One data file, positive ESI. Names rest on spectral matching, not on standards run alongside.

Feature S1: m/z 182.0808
[136.0744:452] C8H10NO+ tyrosine immonium / [123.0435:513] C7H7O2+ (C2H5NO lost) / [120.0526:64] / [119.0488:503] C8H7O+ (CH5NO2 lost) / [118.0646:101] C8H8N+ (CH2O2 + H2O lost) / [107.0480:219] C7H7O+ hydroxybenzyl / [96.0449:55] / [95.0495:385] C6H7O+ from *c1ccc(O)cc1 / [91.0544:1000] C7H7+ benzyl/tropylium / [77.0394:69] C6H5+ phenyl
Result: Level 2: Tyrosine | C9H11NO3 | [M+H]+ | O=C(O)C(N)Cc1ccc(O)cc1. Class: Organic acids and derivatives / Carboxylic acids and derivatives. Retention 0.3 min.

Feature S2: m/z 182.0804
[147.0425:77] / [136.0751:802] C8H10NO+ (CH2O2 lost) / [124.0451:70] / [123.0437:579] C7H7O2+ (C2H5NO lost) / [119.0485:598] C8H7O+ (CH5NO2 lost) / [117.0562:76] / [107.0485:120] C7H7O+ (C2H5NO2 lost) / [96.0444:244] / [95.0489:318] C6H7O+ (C3H5NO2 lost) / [91.0540:1000] C7H7+ (C2H5NO3 lost)
Result: Level 3: C9H11NO3 | [M+H]+ | Tyrosine or isomer | NC(Cc1ccc(O)cc1)C(=O)O Ambiguous: 3-Hydroxyphenylalanine (NC(Cc1cccc(O)c1)C(=O)O) fits too. Retention 0.3 min.

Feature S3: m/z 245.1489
[245.1492:1000] precursor / [228.1378:257] / [183.1121:307] C9H15N2O2+ (C2H6O2 lost) / [138.0909:221] C8H12NO+ (C3H9NO3 lost) / [114.0549:285] C5H8NO2+ (C6H13NO2 lost) / [113.0339:479] C4H5N2O2+ (C7H16O2 lost) / [110.0687:200] / [84.0813:455] C5H10N+ (C6H11NO4 lost) / [84.0442:516] C4H6NO+ (C7H15NO3 lost) / [70.0659:326] C4H8N+ (C7H13NO4 lost)
Result: Ion formula C11H21N2O4+; adduct and structure open. Likely class: Carboxylic acids and derivatives. Confidence 0.99. Retention 0.4 min.
Candidates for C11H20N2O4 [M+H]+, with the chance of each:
CC(C)C(=O)NCC(=O)NC(C(=O)O)C(C)C (in silico), p=0.09
2-[[2-(butanoylamino)acetyl]amino]-3-methylbutanoic acid, CCCC(=O)NCC(=O)NC(C(=O)O)C(C)C, p=0.07
something else, p=0.84

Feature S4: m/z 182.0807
[147.0433:79] C9H7O2+ (H2O + NH3 lost) / [136.0749:547] C8H10NO+ tyrosine immonium / [123.0437:433] C7H7O2+ (C2H5NO lost) / [120.0530:60] / [119.0487:625] C8H7O+ (CH5NO2 lost) / [107.0485:164] C7H7O+ hydroxybenzyl / [95.0491:393] C6H7O+ from *c1ccc(O)cc1 / [92.0574:58] / [91.0543:1000] C7H7+ benzyl/tropylium / [77.0389:67] C6H5+ phenyl
Result: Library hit: Tyrosine; C9H11NO3; [M+H]+; NC(Cc1ccc(O)cc1)C(=O)O. Retention 0.4 min.

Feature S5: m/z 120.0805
[120.0803:230] precursor / [118.0644:122] / [105.0448:278] / [104.0569:129] / [103.0538:1000] C8H7+ (NH3 lost) / [102.0450:69] / [95.0490:219] / [91.0545:359] C7H7+ (CH3N lost) / [78.0424:79] / [77.0391:510] C6H5+ (C2H5N lost)
Result: Ion formula C8H10N+; adduct and structure open. Confidence 1.00. Retention 0.6 min.

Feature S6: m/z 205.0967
[170.0600:189] C11H8NO+ (H2O + NH3 lost) / [159.0916:138] C10H11N2+ tryptophan immonium / [146.0594:961] C9H8NO+ (C2H5NO lost) / [144.0802:402] C10H10N+ (CH3NO2 lost) / [143.0725:397] C10H9N+• / [142.0646:222] C10H8N+ (CH5NO2 lost) / [132.0803:302] C9H10N+ from *Cc1c[nH]c2ccccc12 / [130.0648:143] C9H8N+ indolylmethyl (quinolinium) / [118.0648:1000] C8H8N+ from *c1c[nH]c2ccccc12 / [115.0540:166] C9H7+ (C2H6N2O2 lost)
Result: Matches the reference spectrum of Tryptophan. Formula C11H12N2O2, ion [M+H]+, structure NC(Cc1c[nH]c2ccccc12)C(=O)O. Retention 1.1 min.

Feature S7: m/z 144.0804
[144.0802:1000] precursor / [142.0641:110] / [129.0545:58] / [128.0503:86] C9H6N+ (CH4 lost) / [127.0548:131] C10H7+ (NH3 lost) / [118.0623:49] / [117.0580:354] C8H7N+• / [116.0593:126] / [115.0538:576] C9H7+ (CH3N lost) / [91.0543:283] C7H7+ (C3H3N lost)
Result: Ion formula C10H10N+; adduct and structure open. Likely class: Indoles and derivatives. Confidence 1.00. Retention 1.4 min.

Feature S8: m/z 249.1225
[232.0968:169] C13H14NO3+ (NH3 lost) / [214.0824:258] / [196.0765:270] C13H10NO+ (2 H2O + NH3 lost) / [183.0681:172] C12H9NO+• / [172.0754:745] C11H10NO+ (C2H7NO2 lost) / [168.0807:1000] C12H10N+ (CH7NO3 lost) / [160.0752:162] C10H10NO+ (C3H7NO2 lost) / [158.0962:543] C11H12N+ (C2H5NO3 lost) / [154.0667:173] / [144.0804:912] C10H10N+ (C3H7NO3 lost)
Result: Ion C13H17N2O3+, likely [M+H]+ of C13H16N2O3; structure open. Confidence 0.82. Retention 1.5 min.
Candidates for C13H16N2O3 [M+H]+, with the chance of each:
2-amino-3-[2-(2-hydroxyethyl)-1H-indol-3-yl]propanoic acid, NC(Cc1c(CCO)[nH]c2ccccc12)C(=O)O, p=0.26
NC(CC12COCC1Nc1ccccc12)C(=O)O, p=0.06
NC(CC12CCOC1Nc1ccccc12)C(=O)O, p=0.04
NC(CC12OCCC1Nc1ccccc12)C(=O)O, p=0.04
something else, p=0.60

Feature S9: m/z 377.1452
[377.1441:270] precursor / [359.1335:51] / [244.0887:121] / [243.0874:1000] / [216.0763:111] C11H10N3O2+ (C6H11NO4 lost) / [200.0801:91] C11H10N3O+ (C6H11NO5 lost) / [198.0654:59] C11H8N3O+ (C6H13NO5 lost) / [172.0867:179] C10H10N3+ / [120.0799:44] / [86.0972:89]
Result: Tentative: Riboflavin (C17H20N4O6, [M+H]+), Cc1cc2nc3c(=O)[nH]c(=O)nc-3n(CC(O)C(O)C(O)CO)c2cc1C, or a close isomer. Compound class: Organoheterocyclic compounds / Pteridines and derivatives. Retention 3.0 min.

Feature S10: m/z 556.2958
[227.1015:228] C10H15N2O4+ / [214.1239:155] / [213.1222:1000] C10H17N2O3+ / [209.0952:153] C15H13O+ / [167.0791:57] / [120.0795:60] C8H10N+ / [116.0710:147] C5H10NO2+ / [86.0971:85] C5H12N+ / [74.0614:64] / [70.0642:68] C4H8N+
Result: Ion C25H42N5O9+, likely [M+H]+ of C25H41N5O9; structure open. Confidence 0.96. Retention 3.2 min.
Candidates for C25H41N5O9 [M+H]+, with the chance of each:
CC(=O)NC(C(=O)NC(C(=O)NC(C(=O)N1CCCC1C(=O)N1CCCC1C(=O)O)C(C)C)C(C)O)C(C)O (in silico), p=0.21
something else, p=0.79

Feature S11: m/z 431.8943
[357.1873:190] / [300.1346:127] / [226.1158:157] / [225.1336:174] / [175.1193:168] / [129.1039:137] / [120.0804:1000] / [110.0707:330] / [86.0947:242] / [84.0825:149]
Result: Not annotated. Retention 3.3 min.

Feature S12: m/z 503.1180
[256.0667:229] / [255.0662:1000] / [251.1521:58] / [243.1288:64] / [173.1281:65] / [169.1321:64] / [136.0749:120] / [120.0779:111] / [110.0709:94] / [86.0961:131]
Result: No annotation. Retention 3.5 min.

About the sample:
Source: Acinonyx jubatus
Acquired on: maXis
Method: C18 UHPLC, maXis Q-TOF, positive mode
Material: feces
Extract: 50% methanol
Treatment: diet transition phase 3
Title: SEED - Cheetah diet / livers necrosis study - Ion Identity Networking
Tags: cheetah, liver, diet, food, fecal
Accession: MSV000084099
